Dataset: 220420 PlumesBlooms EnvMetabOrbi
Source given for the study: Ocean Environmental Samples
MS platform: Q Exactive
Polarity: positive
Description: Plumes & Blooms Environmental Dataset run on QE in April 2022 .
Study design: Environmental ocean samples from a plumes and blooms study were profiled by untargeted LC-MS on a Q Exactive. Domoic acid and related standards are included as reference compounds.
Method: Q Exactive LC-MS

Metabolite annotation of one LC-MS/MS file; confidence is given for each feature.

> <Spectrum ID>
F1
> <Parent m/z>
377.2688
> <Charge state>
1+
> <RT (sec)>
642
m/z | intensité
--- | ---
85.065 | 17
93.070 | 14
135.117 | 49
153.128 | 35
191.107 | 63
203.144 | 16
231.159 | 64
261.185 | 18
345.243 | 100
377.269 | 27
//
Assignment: The ion is C23H37O4+.
Fragment ions: m/z 85.065 C5H9O+ | m/z 93.070 C7H9+ | m/z 135.117 C10H15+ | m/z 153.128 C10H17O+ | m/z 191.107 C12H15O2+ (C11H22O2 lost) | m/z 203.144 C14H19O+ (C9H18O3 lost) | m/z 231.159 C12H23O4+ (C11H14 lost) | m/z 261.185 C17H25O2+ (C6H12O2 lost) | m/z 345.243 C22H33O3+ (CH4O lost) | m/z 377.269 C23H37O4+ (precursor)

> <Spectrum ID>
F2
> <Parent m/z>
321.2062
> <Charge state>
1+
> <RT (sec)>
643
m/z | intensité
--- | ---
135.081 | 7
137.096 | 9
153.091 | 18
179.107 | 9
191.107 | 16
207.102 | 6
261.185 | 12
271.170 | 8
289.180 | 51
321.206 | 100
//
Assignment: The ion is C19H29O4+.
Fragment ions: m/z 135.081 C9H11O+ (C10H18O3 lost) | m/z 137.096 C9H13O+ (C10H16O3 lost) | m/z 153.091 C9H13O2+ (C10H16O2 lost) | m/z 179.107 C11H15O2+ (C8H14O2 lost) | m/z 191.107 C12H15O2+ (C7H14O2 lost) | m/z 207.102 C12H15O3+ (C7H14O lost) | m/z 261.185 C17H25O2+ (C2H4O2 lost) | m/z 271.170 C18H23O2+ (CH6O2 lost) | m/z 289.180 C18H25O3+ (CH4O lost) | m/z 321.206 C19H29O4+ (precursor)

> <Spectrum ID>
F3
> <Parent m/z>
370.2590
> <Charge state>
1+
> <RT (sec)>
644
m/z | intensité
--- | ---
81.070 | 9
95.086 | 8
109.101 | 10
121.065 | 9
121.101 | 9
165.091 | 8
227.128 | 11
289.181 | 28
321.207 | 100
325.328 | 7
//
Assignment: C20H36NO5+; most likely C20H32O5 as [M+NH4]+. No structure assigned.
Fragment ions: m/z 81.070 C6H9+ | m/z 95.086 C7H11+ | m/z 109.101 C8H13+ | m/z 121.065 C8H9O+ | m/z 121.101 C9H13+ | m/z 165.091 C10H13O2+ | m/z 227.128 C12H19O4+ (C8H17NO lost) | m/z 289.181 C18H25O3+ (C2H11NO2 lost) | m/z 321.207 C19H29O4+ (CH7NO lost)

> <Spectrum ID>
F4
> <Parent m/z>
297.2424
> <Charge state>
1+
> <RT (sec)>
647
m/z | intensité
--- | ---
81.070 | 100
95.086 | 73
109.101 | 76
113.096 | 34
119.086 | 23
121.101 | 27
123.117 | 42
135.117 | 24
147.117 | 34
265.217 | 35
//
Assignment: The ion is C18H33O3+.
Fragment ions: m/z 81.070 C6H9+ | m/z 95.086 C7H11+ | m/z 109.101 C8H13+ (C10H20O3 lost) | m/z 113.096 C7H13O+ (C11H20O2 lost) | m/z 119.086 C9H11+ (C9H22O3 lost) | m/z 121.101 C9H13+ (C9H20O3 lost) | m/z 123.117 C9H15+ (C9H18O3 lost) | m/z 135.117 C10H15+ (C8H18O3 lost) | m/z 147.117 C11H15+ (C7H18O3 lost) | m/z 265.217 C17H29O2+ (CH4O lost)

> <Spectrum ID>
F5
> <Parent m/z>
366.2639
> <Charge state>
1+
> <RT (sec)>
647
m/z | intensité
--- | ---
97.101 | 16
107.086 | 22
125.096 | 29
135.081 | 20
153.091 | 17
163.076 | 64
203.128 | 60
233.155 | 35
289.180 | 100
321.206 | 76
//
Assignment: C21H36NO4+; most likely C21H32O4 as [M+NH4]+. No structure assigned.
Fragment ions: m/z 97.101 C7H13+ | m/z 107.086 C8H11+ | m/z 125.096 C8H13O+ | m/z 135.081 C9H11O+ | m/z 153.091 C9H13O2+ | m/z 163.076 C10H11O2+ | m/z 203.128 C10H19O4+ (C11H17N lost) | m/z 233.155 C15H21O2+ (C6H15NO2 lost) | m/z 289.180 C18H25O3+ (C3H11NO lost) | m/z 321.206 C19H29O4+ (C2H7N lost)

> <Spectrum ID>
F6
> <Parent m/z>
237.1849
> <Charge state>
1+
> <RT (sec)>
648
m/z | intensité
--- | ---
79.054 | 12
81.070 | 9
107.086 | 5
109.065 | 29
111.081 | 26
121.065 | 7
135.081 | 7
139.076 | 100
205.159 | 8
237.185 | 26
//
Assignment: The ion is C15H25O2+.
Fragment ions: m/z 79.054 C6H7+ (C9H18O2 lost) | m/z 81.070 C6H9+ (C9H16O2 lost) | m/z 107.086 C8H11+ (C7H14O2 lost) | m/z 109.065 C7H9O+ (C8H16O lost) | m/z 111.081 C7H11O+ (C8H14O lost) | m/z 121.065 C8H9O+ (C7H16O lost) | m/z 135.081 C9H11O+ (C6H14O lost) | m/z 139.076 C8H11O2+ (C7H14 lost) | m/z 205.159 C14H21O+ (CH4O lost) | m/z 237.185 C15H25O2+ (precursor)

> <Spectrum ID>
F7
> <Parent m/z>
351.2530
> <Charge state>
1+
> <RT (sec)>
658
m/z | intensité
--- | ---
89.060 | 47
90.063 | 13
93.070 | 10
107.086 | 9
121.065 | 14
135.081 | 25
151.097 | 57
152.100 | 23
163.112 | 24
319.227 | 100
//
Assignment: C21H35O4+; most likely C21H34O4 as [M+H]+. No structure assigned.
Fragment ions: m/z 93.070 C7H9+ | m/z 107.086 C8H11+ | m/z 121.065 C8H9O+ | m/z 135.081 C9H11O+ | m/z 151.097 C6H15O4+ | m/z 163.112 C11H15O+ (C10H20O3 lost) | m/z 319.227 C20H31O3+ (CH4O lost)

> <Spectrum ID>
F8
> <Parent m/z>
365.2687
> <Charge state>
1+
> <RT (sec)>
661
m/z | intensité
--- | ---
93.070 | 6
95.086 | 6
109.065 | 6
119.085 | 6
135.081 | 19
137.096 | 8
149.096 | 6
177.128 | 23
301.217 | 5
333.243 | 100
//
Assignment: The ion is C22H37O4+.
Fragment ions: m/z 93.070 C7H9+ | m/z 95.086 C7H11+ | m/z 109.065 C7H9O+ | m/z 119.085 C9H11+ | m/z 135.081 C9H11O+ | m/z 137.096 C9H13O+ | m/z 149.096 C10H13O+ | m/z 177.128 C12H17O+ (C10H20O3 lost) | m/z 301.217 C20H29O2+ (C2H8O2 lost) | m/z 333.243 C21H33O3+ (CH4O lost)

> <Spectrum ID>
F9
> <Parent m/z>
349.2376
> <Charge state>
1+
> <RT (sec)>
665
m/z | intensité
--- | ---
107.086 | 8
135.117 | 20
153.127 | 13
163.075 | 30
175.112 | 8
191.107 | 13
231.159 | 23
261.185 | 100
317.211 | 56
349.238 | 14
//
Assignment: C21H33O4+; most likely C21H32O4 as [M+H]+. No structure assigned.
Fragment ions: m/z 107.086 C8H11+ | m/z 135.117 C10H15+ | m/z 153.127 C10H17O+ (C11H16O3 lost) | m/z 163.075 C10H11O2+ (C11H22O2 lost) | m/z 175.112 C12H15O+ (C9H18O3 lost) | m/z 191.107 C12H15O2+ (C9H18O2 lost) | m/z 231.159 C12H23O4+ (C9H10 lost) | m/z 261.185 C17H25O2+ (C4H8O2 lost) | m/z 317.211 C20H29O3+ (CH4O lost) | m/z 349.238 C21H33O4+ (precursor)

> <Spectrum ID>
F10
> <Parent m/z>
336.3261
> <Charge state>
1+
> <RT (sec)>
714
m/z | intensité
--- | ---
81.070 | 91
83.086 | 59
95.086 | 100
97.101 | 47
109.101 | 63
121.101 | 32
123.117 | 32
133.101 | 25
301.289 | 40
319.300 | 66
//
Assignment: The ion is C22H42NO+.
Fragment ions: m/z 81.070 C6H9+ | m/z 83.086 C6H11+ | m/z 95.086 C7H11+ | m/z 97.101 C7H13+ | m/z 109.101 C8H13+ | m/z 121.101 C9H13+ | m/z 123.117 C9H15+ | m/z 133.101 C10H13+ | m/z 301.289 C22H37+ (H2O + NH3 lost) | m/z 319.300 C22H39O+ (NH3 lost)

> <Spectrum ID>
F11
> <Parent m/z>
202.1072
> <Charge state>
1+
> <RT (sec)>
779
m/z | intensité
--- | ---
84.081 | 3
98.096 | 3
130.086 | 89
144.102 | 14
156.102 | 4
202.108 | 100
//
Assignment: The ion is C9H16NO4+. Likely class: Carboxylic acids and derivatives.
Fragment ions: m/z 130.086 C6H12NO2+ (C3H4O2 lost) | m/z 144.102 C7H14NO2+ (C2H2O2 lost) | m/z 156.102 C8H14NO2+ (CH2O2 lost) | m/z 202.108 C9H16NO4+ (precursor)

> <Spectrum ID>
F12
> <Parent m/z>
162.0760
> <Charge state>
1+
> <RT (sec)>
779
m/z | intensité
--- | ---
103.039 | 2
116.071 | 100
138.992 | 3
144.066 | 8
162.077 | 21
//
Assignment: C6H12NO4+; most likely C6H11NO4 as [M+H]+. No structure assigned.
Fragment ions: m/z 116.071 C5H10NO2+ (CH2O2 lost) | m/z 144.066 C6H10NO3+ (H2O lost) | m/z 162.077 C6H12NO4+ (precursor)

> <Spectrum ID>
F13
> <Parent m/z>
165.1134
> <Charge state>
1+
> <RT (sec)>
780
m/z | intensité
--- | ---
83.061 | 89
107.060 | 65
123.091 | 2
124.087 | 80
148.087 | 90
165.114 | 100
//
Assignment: The ion is C8H13N4+.
Fragment ions: m/z 83.061 C4H7N2+ (C4H6N2 lost) | m/z 107.060 C6H7N2+ (C2H6N2 lost) | m/z 124.087 C6H10N3+ (C2H3N lost) | m/z 148.087 C8H10N3+ (NH3 lost) | m/z 165.114 C8H13N4+ (precursor)
